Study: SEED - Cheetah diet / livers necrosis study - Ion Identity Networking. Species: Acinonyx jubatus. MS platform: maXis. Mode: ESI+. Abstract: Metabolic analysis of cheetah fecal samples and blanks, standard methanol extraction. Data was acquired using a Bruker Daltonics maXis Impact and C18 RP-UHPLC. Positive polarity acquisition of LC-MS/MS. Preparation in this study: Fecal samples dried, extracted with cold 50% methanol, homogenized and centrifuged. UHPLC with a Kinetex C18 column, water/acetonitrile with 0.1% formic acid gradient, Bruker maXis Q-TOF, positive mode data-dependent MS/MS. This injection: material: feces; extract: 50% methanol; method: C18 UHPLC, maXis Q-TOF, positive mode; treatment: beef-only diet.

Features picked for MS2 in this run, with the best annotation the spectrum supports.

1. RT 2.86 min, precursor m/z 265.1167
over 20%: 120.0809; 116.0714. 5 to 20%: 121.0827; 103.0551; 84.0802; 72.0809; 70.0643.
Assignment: The ion is C11H18N2NaO4+. Class: Carboxylic acids and derivatives. Another ion of the same compound would help confirm this. (p = 0.96).
Peaks: 70.0643: C4H8N+ | 72.0809: C4H10N+ | 84.0802: C5H10N+ | 103.0551: C8H7+ | 116.0714: C5H10NO2+ | 120.0809: C8H10N+

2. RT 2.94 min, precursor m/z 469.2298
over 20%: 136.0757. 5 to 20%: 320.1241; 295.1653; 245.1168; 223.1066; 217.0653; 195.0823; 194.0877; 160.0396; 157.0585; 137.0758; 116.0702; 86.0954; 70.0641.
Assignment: C21H33N4O8+; most likely C21H32N4O8 as [M+H]+. No structure assigned. (p = 0.91).
Peaks: 70.0641: C4H8N+ | 86.0954: C5H12N+ | 116.0702: C5H10NO2+ | 136.0757: C8H10NO+ | 160.0396: C9H6NO2+ | 217.0653: C16H9O+ | 223.1066: C11H15N2O3+ | 245.1168: C15H17O3+ | 295.1653: C15H23N2O4+ | 320.1241: C15H18N3O5+

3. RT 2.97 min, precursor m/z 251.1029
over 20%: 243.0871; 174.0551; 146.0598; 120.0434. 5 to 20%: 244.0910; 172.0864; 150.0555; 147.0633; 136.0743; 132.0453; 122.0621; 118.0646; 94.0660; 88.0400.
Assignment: C12H15N2O4+; most likely C12H14N2O4 as [M+H]+. No structure assigned. Class: Organooxygen compounds. (p = 0.96).
Peaks: 88.0400: C3H6NO2+ | 94.0660: C6H8N+ | 118.0646: C8H8N+ | 120.0434: C7H6NO+ | 146.0598: C9H8NO+ | 150.0555: C8H8NO2+ | 174.0551: C10H8NO2+ (C2H7NO2 lost)
Ranked candidates for C12H14N2O4 [M+H]+: 2-acetamido-4-(2-aminophenyl)-4-oxobutanoic acid, CC(=O)NC(CC(=O)c1ccccc1N)C(=O)O (0.18) | 4-(2-acetamidophenyl)-2-amino-4-oxobutanoic acid, CC(=O)Nc1ccccc1C(=O)CC(N)C(=O)O (0.04) | other (0.78)

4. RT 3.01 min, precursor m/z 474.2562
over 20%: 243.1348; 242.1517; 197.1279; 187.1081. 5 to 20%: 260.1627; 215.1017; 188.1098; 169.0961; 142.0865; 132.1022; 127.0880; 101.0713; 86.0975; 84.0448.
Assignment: C20H36N5O8+; most likely C20H35N5O8 as [M+H]+. No structure assigned. (p = 0.94).
Peaks: 84.0448: C4H6NO+ | 101.0713: C4H9N2O+ | 132.1022: C6H14NO2+ | 142.0865: C7H12NO2+ | 187.1081: C8H15N2O3+ | 197.1279: C10H17N2O2+ | 215.1017: C9H15N2O4+ | 243.1348: C11H19N2O4+

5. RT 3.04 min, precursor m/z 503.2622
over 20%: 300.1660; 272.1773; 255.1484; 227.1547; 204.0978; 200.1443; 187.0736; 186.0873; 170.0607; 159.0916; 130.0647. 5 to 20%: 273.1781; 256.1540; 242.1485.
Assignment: C24H35N6O6+; most likely C24H34N6O6 as [M+H]+. No structure assigned. Class: Polypeptides. (p = 0.99).
Peaks: 130.0647: C9H8N+ | 159.0916: C10H11N2+ | 170.0607: C11H8NO+ | 186.0873: C7H12N3O3+ | 187.0736: C10H9N3O+• | 204.0978: C7H14N3O4+ | 227.1547: C15H19N2+ | 242.1485: C9H18N6O2+• | 255.1484: C16H19N2O+ | 272.1773: C18H24O2+• | 300.1660: C12H22N5O4+
Ranked candidates for C24H34N6O6 [M+H]+: CC(C)CC(NC(=O)C(N)Cc1c[nH]c2ccccc12)C(=O)NC(CCC(N)=O)C(=O)NCC(=O)O (in silico) (0.14) | CCC(C)C(NC(=O)C(N)Cc1c[nH]c2ccccc12)C(=O)NC(CCC(N)=O)C(=O)NCC(=O)O (in silico) (0.05) | other (0.81)

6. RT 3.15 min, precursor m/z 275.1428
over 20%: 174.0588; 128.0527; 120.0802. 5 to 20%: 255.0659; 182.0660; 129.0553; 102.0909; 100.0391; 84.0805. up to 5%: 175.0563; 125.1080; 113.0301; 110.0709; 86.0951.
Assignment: Level 4: C12H22N2O3S | [M+H]+.
Peaks: 84.0805: C5H10N+ | 100.0391: C4H6NO2+ | 102.0909: C5H12NO+ | 120.0802: C8H10N+ | 125.1080: C7H13N2+ | 128.0527: C6H10NS+ | 174.0588: C7H12NO2S+

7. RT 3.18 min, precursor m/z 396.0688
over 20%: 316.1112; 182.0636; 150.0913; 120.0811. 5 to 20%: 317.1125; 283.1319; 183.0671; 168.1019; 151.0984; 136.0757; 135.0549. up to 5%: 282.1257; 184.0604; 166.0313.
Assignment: C16H18N3O5S2+; most likely C16H17N3O5S2 as [M+H]+. No structure assigned. (p = 0.97).
Peaks: 120.0811: C8H10N+ | 135.0549: C7H7N2O+ | 136.0757: C8H10NO+ | 150.0913: C9H12NO+ | 151.0984: C9H13NO+• | 168.1019: C9H14NO2+ | 182.0636: C9H12NOS+ | 283.1319: C16H17N3O2+• | 316.1112: C16H18N3O2S+ (SO3 lost)
Ranked candidates for C16H17N3O5S2 [M+H]+: COc1c(C)cnc(CSc2nc3ccc(OS(=O)(=O)O)cc3[nH]2)c1C (in silico) (0.22) | other (0.78)

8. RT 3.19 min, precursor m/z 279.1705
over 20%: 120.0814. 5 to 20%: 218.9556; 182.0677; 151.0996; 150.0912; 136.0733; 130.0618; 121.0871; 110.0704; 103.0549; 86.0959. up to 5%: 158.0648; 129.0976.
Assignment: [M+H]+ of C15H22N2O3: H-Ile-Phe, CCC(C)C(N)C(=O)NC(Cc1ccccc1)C(=O)O, or an isomer much like it. Class: Carboxylic acids and derivatives. (p = 0.91).
Peaks: 86.0959: C5H12N+ | 103.0549: C8H7+ | 120.0814: C8H10N+ | 150.0912: C9H12NO+
Ranked candidates for C15H22N2O3 [M+H]+: H-Phe-Leu-OH, CC(C)CC(NC(=O)C(N)Cc1ccccc1)C(=O)O (0.13) | H-Ile-Phe, CCC(C)C(N)C(=O)NC(Cc1ccccc1)C(=O)O (0.04) | Phenylalanylisoleucine, CCC(C)C(NC(=O)C(N)Cc1ccccc1)C(=O)O (0.04) | other (0.79)

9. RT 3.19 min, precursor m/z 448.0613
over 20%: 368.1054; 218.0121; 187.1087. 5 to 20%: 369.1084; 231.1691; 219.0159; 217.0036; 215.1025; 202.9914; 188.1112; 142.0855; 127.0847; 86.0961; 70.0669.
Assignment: C17H19N3NaO6S2+; most likely C17H19N3O6S2 as [M+Na]+. No structure assigned. (p = 0.90).
Peaks: 86.0961: C5H12N+ | 127.0847: C4H12N2NaO+ | 142.0855: C7H12NO2+ | 187.1087: C11H16NaO+ | 215.1025: C9H15N2O4+ | 217.0036: C8H6N2NaO2S+ | 218.0121: C7H8NO5S+ | 368.1054: C17H19N3NaO3S+ (SO3 lost)

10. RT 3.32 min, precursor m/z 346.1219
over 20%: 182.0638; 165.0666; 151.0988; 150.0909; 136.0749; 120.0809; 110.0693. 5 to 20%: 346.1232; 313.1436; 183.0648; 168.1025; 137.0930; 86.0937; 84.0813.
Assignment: C17H20N3O3S+; most likely C17H19N3O3S as [M+H]+. No structure assigned. (p = 0.96).
Peaks: 84.0813: C5H10N+ | 120.0809: C8H10N+ | 136.0749: C8H10NO+ | 150.0909: C9H12NO+ | 151.0988: C9H13NO+• | 165.0666: C8H9N2O2+ | 168.1025: C9H14NO2+ | 182.0638: C9H12NOS+ | 346.1232: C17H20N3O3S+ precursor
Ranked candidates for C17H19N3O3S [M+H]+: COc1cc2[nH]c(SCc3ncc(C)c(OC)c3C)nc2cc1O (in silico) (0.08) | COc1ccc2c(c1)N=C(SCc1ncc(C)c(OC)c1C)[NH+]2[O-] (0.06) | COc1ccc2nc(SCc3ncc(C)c(OC)c3C)[nH]c2c1O (in silico) (0.03) | other (0.83)

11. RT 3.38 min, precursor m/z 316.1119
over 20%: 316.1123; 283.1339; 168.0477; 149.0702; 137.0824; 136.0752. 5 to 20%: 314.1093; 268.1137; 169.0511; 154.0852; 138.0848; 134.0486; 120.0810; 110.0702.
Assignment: C16H17N3O2S, seen as [M+H]+; assigned to Omeprazole 4-desmethylthioether, COc1ccc2nc(SCc3[nH]cc(C)c(=O)c3C)[nH]c2c1. Class: Benzimidazoles. (p = 0.90).
Peaks: 110.0702: C5H8N3+ | 120.0810: C8H10N+ | 136.0752: C8H10NO+ | 149.0702: C8H9N2O+ | 154.0852: C8H12NO2+ | 168.0477: C8H10NOS+
Ranked candidates for C16H17N3O2S [M+H]+: Omeprazole 4-desmethylthioether, COc1ccc2nc(SCc3[nH]cc(C)c(=O)c3C)[nH]c2c1 (0.90) | other (0.10)

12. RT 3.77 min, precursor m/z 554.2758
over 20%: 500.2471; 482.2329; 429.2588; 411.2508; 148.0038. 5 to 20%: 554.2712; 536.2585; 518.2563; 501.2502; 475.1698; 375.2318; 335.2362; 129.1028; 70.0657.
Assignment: C26H45NNaO8S+; most likely C26H45NO8S as [M+Na]+. No structure assigned. Class: Steroids and steroid derivatives. (p = 0.98).
Peaks: 70.0657: C4H8N+ | 375.2318: C21H36NaO2S+ | 429.2588: C24H38NaO5+ | 554.2712: C26H45NNaO8S+ precursor

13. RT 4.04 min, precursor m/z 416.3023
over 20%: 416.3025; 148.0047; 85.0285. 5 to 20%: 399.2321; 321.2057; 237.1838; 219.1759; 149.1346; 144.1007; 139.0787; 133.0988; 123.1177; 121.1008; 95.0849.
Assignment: [M+H]+ of CAR 15:1;O2, C22H41NO6 (rule-based lipid annotation).
Peaks: 85.0285: C4H5O2+ | 95.0849: C7H11+ | 121.1008: C9H13+ | 123.1177: C9H15+ | 237.1838: C15H25O2+ | 321.2057: C19H29O4+ (C3H13NO2 lost) | 416.3025: C22H42NO6+ precursor

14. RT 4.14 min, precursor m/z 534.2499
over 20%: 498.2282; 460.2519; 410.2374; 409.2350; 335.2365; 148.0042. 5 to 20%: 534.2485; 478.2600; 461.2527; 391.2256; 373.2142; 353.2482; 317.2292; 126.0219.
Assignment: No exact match. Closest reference: a known compound, CC(CCC(=O)NCCS(=O)(=O)O)C1CCC2C3C(O)CC4CC(=O)CCC4(C)C3CC(O)C12C ([M+Na]+ 536.2652), shifted by -2.0157 (-H2). Ion C26H41NNaO7S+, neutral C26H41NO7S. The scaffold is a hypothesis.
Peaks: 126.0219: C2H8NO3S+ | 148.0042: C2H7NNaO3S+ | 317.2292: C21H33S+ | 409.2350: C24H34NaO4+ | 460.2519: C26H38NO4S+ (H3NaO3 lost) | 534.2485: C26H41NNaO7S+ precursor

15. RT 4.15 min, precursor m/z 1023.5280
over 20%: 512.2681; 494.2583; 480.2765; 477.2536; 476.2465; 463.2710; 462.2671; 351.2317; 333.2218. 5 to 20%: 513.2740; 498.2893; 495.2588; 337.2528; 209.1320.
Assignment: The ion is C52H83N2O14S2+. Class: Steroids and steroid derivatives. Another ion of the same compound would help confirm this. (p = 0.94).
Peaks: 462.2671: C26H40NO4S+

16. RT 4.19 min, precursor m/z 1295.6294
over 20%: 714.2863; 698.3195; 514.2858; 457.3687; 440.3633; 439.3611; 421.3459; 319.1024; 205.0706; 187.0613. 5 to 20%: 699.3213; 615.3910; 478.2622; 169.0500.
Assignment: C61H99O29+; most likely C61H98O29 as [M+H]+. No structure assigned. (p = 0.93).
Peaks: 169.0500: C8H9O4+ | 205.0706: C8H13O6+ | 319.1024: C13H19O9+ | 421.3459: C30H45O+ | 457.3687: C30H49O3+ | 514.2858: C37H38O2+•

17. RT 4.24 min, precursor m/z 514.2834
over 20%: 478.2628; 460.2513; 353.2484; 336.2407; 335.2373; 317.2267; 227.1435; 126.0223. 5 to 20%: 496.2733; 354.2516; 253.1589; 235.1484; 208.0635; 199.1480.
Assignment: The ion is C26H44NO7S+. Class: Steroids and steroid derivatives. (p = 1.00).
Peaks: 126.0223: C2H8NO3S+ | 199.1480: C15H19+ | 208.0635: C7H14NO4S+ | 227.1435: C16H19O+ | 235.1484: C18H19+ | 253.1589: C18H21O+ | 317.2267: C24H29+ | 335.2373: C24H31O+ | 353.2484: C24H33O2+ | 460.2513: C26H38NO4S+ (3 H2O lost) | 478.2628: C26H40NO5S+ (2 H2O lost) | 496.2733: C26H42NO6S+ (H2O lost)

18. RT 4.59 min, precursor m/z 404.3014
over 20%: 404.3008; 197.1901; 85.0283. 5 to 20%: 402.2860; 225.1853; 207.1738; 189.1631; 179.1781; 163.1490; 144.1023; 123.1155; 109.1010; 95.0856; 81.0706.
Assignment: Fragments are those of a acylcarnitine. Mass fits CAR 14:0;O2, C21H41NO6, as [M+H]+. The places of the oxygens and of any double bond are not determined.
Peaks: 81.0706: C6H9+ | 85.0283: C4H5O2+ | 95.0856: C7H11+ | 109.1010: C8H13+ | 144.1023: C7H14NO2+ | 189.1631: C14H21+ | 197.1901: C13H25O+ | 207.1738: C14H23O+ | 225.1853: C14H25O2+ | 404.3008: C21H42NO6+ precursor

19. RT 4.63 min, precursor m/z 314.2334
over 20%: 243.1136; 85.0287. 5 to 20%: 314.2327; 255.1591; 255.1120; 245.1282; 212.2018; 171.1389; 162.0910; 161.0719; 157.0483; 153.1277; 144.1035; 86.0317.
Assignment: The ion is C17H32NO4+. (p = 0.97).
Peaks: 85.0287: C4H5O2+ | 153.1277: C10H17O+ | 162.0910: C10H12NO+ | 255.1591: C14H23O4+ (C3H9N lost) | 314.2327: C17H32NO4+ precursor

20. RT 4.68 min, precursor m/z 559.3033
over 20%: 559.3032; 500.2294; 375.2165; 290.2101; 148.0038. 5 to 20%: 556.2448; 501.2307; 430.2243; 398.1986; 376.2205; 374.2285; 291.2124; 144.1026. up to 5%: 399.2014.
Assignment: C25H48N2NaO8S+; most likely C25H48N2O8S as [M+Na]+. No structure assigned. (p = 0.93).
Peaks: 144.1026: C7H14NO2+ | 398.1986: C18H33NNaO5S+ | 500.2294: C22H39NNaO8S+ (C3H9N lost) | 559.3032: C25H48N2NaO8S+ precursor
Ranked candidates for C25H48N2O8S [M+Na]+: C[N+](C)(C)CC(CC(=O)[O-])OC(=O)CCCCCCCCCCCCCCC(=O)NCCS(=O)(=O)O (in silico) (0.22) | other (0.78)

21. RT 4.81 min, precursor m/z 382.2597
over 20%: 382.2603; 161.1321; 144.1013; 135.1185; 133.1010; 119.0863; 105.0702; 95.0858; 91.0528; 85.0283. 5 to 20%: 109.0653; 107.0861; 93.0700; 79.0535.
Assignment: [M+H]+ of CAR 14:3;O, C21H35NO5 (rule-based lipid annotation).
Peaks: 79.0535: C6H7+ | 85.0283: C4H5O2+ | 93.0700: C7H9+ | 95.0858: C7H11+ | 105.0702: C8H9+ | 107.0861: C8H11+ | 109.0653: C7H9O+ | 119.0863: C9H11+ | 133.1010: C10H13+ | 144.1013: C7H14NO2+ | 161.1321: C12H17+ | 382.2603: C21H36NO5+ precursor

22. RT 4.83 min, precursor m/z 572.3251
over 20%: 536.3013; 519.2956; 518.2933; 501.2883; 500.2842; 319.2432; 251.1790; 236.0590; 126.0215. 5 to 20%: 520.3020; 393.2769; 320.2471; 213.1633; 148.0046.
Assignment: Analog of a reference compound (CC(CCC(O)C(C)C(=O)NCCS(=O)(=O)O)C1CCC2C3C(O)CC4CC(O)CCC4(C)C3CC(O)C12C); mass difference -2.0157, -H2. That gives C29H49NO8S ([M+H]+). Reads as two fewer hydrogens (one more ring or double bond).
Peaks: 126.0215: C2H8NO3S+ | 213.1633: C16H21+ | 236.0590: C8H14NO5S+ | 251.1790: C19H23+ | 393.2769: C27H37O2+ | 500.2842: C29H42NO4S+ (H8O4 lost) | 518.2933: C29H44NO5S+ (3 H2O lost) | 536.3013: C29H46NO6S+ (2 H2O lost)

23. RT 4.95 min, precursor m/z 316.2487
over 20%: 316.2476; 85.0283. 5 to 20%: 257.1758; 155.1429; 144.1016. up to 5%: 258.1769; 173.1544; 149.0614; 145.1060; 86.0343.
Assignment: CAR 10:0, C17H33NO4, [M+H]+ (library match). (acylcarnitine).
Peaks: 85.0283: C4H5O2+ | 144.1016: C7H14NO2+ | 155.1429: C10H19O+ | 257.1758: C14H25O4+ (C3H9N lost) | 316.2476: C17H34NO4+ precursor

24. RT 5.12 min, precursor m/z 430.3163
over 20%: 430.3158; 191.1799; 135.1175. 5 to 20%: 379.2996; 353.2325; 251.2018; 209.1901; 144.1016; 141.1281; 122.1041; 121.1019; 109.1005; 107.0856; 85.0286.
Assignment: The ion is C23H44NO6+. (p = 0.95).
Peaks: 85.0286: C4H5O2+ | 107.0856: C8H11+ | 109.1005: C8H13+ | 121.1019: C9H13+ | 135.1175: C10H15+ | 141.1281: C9H17O+ | 144.1016: C7H14NO2+ | 191.1799: C14H23+ | 209.1901: C14H25O+ | 353.2325: C20H33O5+ (C3H11NO lost) | 430.3158: C23H44NO6+ precursor

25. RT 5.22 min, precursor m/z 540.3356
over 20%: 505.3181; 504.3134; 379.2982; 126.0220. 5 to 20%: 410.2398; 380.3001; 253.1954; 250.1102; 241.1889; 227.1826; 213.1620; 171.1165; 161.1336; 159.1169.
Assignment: The ion is C29H50NO6S+. (p = 0.96).
Peaks: 126.0220: C2H8NO3S+ | 159.1169: C12H15+ | 171.1165: C13H15+ | 227.1826: C14H27S+ | 250.1102: C10H20NO4S+ | 253.1954: C19H25+ | 379.2982: C27H39O+ | 504.3134: C29H46NO4S+ (2 H2O lost)
Ranked candidates for C29H51NO7S [M+H-H2O]+: CC(CCCC(C)C1CCC2C3C(O)CC4CC(O)CCC4(C)C3CC(O)C12C)C(=O)NCCS(=O)(=O)O (0.30) | CC(CCCC(C)C1CCC2C3C(O)CC4CC(O)CC(O)C4(C)C3CCC12C)C(=O)NCCS(=O)(=O)O (0.03) | other (0.67)

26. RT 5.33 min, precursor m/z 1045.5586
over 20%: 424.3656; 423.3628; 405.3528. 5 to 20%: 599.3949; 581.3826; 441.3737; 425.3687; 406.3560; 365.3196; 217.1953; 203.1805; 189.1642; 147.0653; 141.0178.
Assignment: C52H85O21+; most likely C52H84O21 as [M+H]+. No structure assigned. (p = 0.95).
Peaks: 141.0178: C6H5O4+ | 147.0653: C6H11O4+ | 189.1642: C14H21+ | 217.1953: C16H25+ | 365.3196: C27H41+ | 405.3528: C30H45+ | 423.3628: C30H47O+ | 441.3737: C30H49O2+ | 581.3826: C36H53O6+ | 599.3949: C36H55O7+
Ranked candidates for C52H84O21 [M+H]+: CC1OC(OC2C(OC3C(OC4CCC5(C)C(CCC6(C)C5CC=C5C7CC(C)(C)CC(OC8OCC(O)C(O)C8O)C7(C)CCC56C)C4(C)CO)OC(C(=O)O)C(O)C3O)OCC(O)C2O)C(O)C(O)C1O (0.18) | other (0.82)

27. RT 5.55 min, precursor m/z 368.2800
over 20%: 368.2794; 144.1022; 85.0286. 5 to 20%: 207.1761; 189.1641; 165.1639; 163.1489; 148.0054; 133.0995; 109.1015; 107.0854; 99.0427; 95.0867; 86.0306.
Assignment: The ion is C21H38NO4+. Class: Fatty Acyls. (p = 1.00).
Peaks: 85.0286: C4H5O2+ | 107.0854: C8H11+ | 109.1015: C8H13+ | 144.1022: C7H14NO2+ | 163.1489: C12H19+ | 165.1639: C12H21+ | 189.1641: C14H21+ | 368.2794: C21H38NO4+ precursor

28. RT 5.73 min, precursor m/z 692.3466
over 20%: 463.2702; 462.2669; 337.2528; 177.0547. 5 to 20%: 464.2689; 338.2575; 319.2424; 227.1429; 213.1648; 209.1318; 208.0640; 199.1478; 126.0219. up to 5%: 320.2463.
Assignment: C36H54NO10S+; most likely C36H53NO10S as [M+H]+. No structure assigned. Class: Steroids and steroid derivatives. (p = 0.92).
Peaks: 126.0219: C2H8NO3S+ | 177.0547: C10H9O3+ | 199.1478: C15H19+ | 208.0640: C7H14NO4S+ | 209.1318: C16H17+ | 227.1429: C16H19O+ | 319.2424: C24H31+ | 337.2528: C24H33O+ | 462.2669: C26H40NO4S+
Ranked candidates for C36H53NO10S [M+H]+: COc1cc(C=CC(=O)OC2CCC3(C)C(C2)CC(O)C2C3CC(O)C3(C)C(C(C)CCC(=O)NCCS(=O)(=O)O)CCC23)ccc1O (in silico) (0.17) | other (0.83)

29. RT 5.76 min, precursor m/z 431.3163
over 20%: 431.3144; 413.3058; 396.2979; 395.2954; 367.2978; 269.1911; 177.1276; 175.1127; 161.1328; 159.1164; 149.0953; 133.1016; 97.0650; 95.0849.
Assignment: C27H42O4, [M+H]+: CC(CCCC(C)C1CCC2C3C(O)CC4=CC(=O)CCC4(C)C3CCC12C)C(=O)O or an isomer (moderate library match). Alternative with the same formula: CC(CCCC(C)C1CCC2C3C(O)C=C4CC(=O)CCC4(C)C3CCC12C)C(=O)O.
Peaks: 95.0849: C7H11+ | 97.0650: C6H9O+ | 133.1016: C10H13+ | 149.0953: C10H13O+ | 159.1164: C12H15+ | 177.1276: C12H17O+ | 269.1911: C19H25O+ | 367.2978: C26H39O+ (CH2O2 + H2O lost) | 395.2954: C27H39O2+ (2 H2O lost) | 413.3058: C27H41O3+ (H2O lost) | 431.3144: C27H43O4+ precursor

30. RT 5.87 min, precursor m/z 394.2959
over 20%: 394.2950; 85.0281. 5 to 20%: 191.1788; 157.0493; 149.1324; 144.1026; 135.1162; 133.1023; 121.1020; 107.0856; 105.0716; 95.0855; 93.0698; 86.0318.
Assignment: The ion is C23H40NO4+. Class: Fatty Acyls. (p = 1.00).
Peaks: 85.0281: C4H5O2+ | 93.0698: C7H9+ | 95.0855: C7H11+ | 107.0856: C8H11+ | 121.1020: C9H13+ | 135.1162: C10H15+ | 144.1026: C7H14NO2+ | 149.1324: C11H17+ | 157.0493: C7H9O4+ | 191.1788: C14H23+ | 394.2950: C23H40NO4+ precursor

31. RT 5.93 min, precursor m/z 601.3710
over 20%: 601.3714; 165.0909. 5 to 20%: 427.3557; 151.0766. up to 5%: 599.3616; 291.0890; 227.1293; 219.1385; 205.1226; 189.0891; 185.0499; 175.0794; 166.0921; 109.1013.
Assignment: C33H54NaO8+; most likely C33H54O8 as [M+Na]+. No structure assigned. Another ion of the same compound would help confirm this. (p = 0.91).
Peaks: 109.1013: C8H13+ | 165.0909: C10H13O2+ | 189.0891: C10H14NaO2+ | 205.1226: C13H17O2+ | 219.1385: C14H19O2+ | 601.3714: C33H54NaO8+ precursor

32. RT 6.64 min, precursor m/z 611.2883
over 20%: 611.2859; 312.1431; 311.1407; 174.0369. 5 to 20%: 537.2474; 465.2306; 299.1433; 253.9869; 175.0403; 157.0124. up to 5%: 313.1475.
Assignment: C35H39N4O6+; most likely C35H38N4O6 as [M+H]+. No structure assigned. Class: Tetrapyrroles and derivatives. (p = 0.94).
Peaks: 157.0124: C6H5O5+ | 299.1433: C22H19O+ | 311.1407: C21H17N3+• | 465.2306: C34H29N2+ | 537.2474: C32H33N4O4+ (C3H6O2 lost) | 611.2859: C35H39N4O6+ precursor
Ranked candidates for C35H38N4O6 [M+H]+: C=CC1=C(C)C(C=c2[nH]c(=Cc3[nH]c(C=C4NC(=O)C(C)=C4C=C)c(C)c3CCC(=O)OC)c(CCC(=O)OC)c2C)=NC1=O (0.30) | C=CC1=C(C)C(C=C2NC(=O)C(CCC(=O)OC)=C2C)=NC1=Cc1[nH]c(C=C2NC(=O)C(CCC(=O)OC)=C2C)c(C=C)c1C (0.04) | C=CC1=C(C)C(=O)NC1=Cc1[nH]c(C=c2[nH]c(=CC3=NC(=O)C(C)=C3C=C)c(C)c2CCC(=O)OC)c(CCC(=O)OC)c1C (0.03) | other (0.63)

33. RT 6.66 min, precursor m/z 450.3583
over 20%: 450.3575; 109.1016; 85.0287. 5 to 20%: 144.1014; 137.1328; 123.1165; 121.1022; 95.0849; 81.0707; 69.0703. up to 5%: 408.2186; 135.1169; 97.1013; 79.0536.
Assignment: [M+H]+ of CAR 20:3, C27H47NO4 (rule-based lipid annotation).
Peaks: 69.0703: C5H9+ | 79.0536: C6H7+ | 81.0707: C6H9+ | 85.0287: C4H5O2+ | 95.0849: C7H11+ | 97.1013: C7H13+ | 109.1016: C8H13+ | 123.1165: C9H15+ | 135.1169: C10H15+ | 137.1328: C10H17+ | 144.1014: C7H14NO2+ | 450.3575: C27H48NO4+ precursor

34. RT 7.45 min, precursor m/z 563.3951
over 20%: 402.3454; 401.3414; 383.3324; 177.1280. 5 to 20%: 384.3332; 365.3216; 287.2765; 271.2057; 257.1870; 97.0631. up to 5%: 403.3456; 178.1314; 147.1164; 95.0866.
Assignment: C33H55O7+; most likely C33H54O7 as [M+H]+. No structure assigned. Class: Steroids and steroid derivatives. (p = 0.96).
Peaks: 147.1164: C11H15+ | 177.1280: C12H17O+ | 271.2057: C19H27O+ | 365.3216: C27H41+ | 401.3414: C27H45O2+

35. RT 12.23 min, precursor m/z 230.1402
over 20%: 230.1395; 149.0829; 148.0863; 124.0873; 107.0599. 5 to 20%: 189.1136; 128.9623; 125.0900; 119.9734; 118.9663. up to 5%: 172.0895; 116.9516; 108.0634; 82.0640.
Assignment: The ion is C12H16N5+. Class: Diazines. (p = 1.00).
Peaks: 107.0599: C6H7N2+ | 124.0873: C6H10N3+ | 148.0863: C8H10N3+ (C4H6N2 lost) | 149.0829: C7H9N4+ (C5H7N lost) | 189.1136: C10H13N4+ (C2H3N lost) | 230.1395: C12H16N5+ precursor
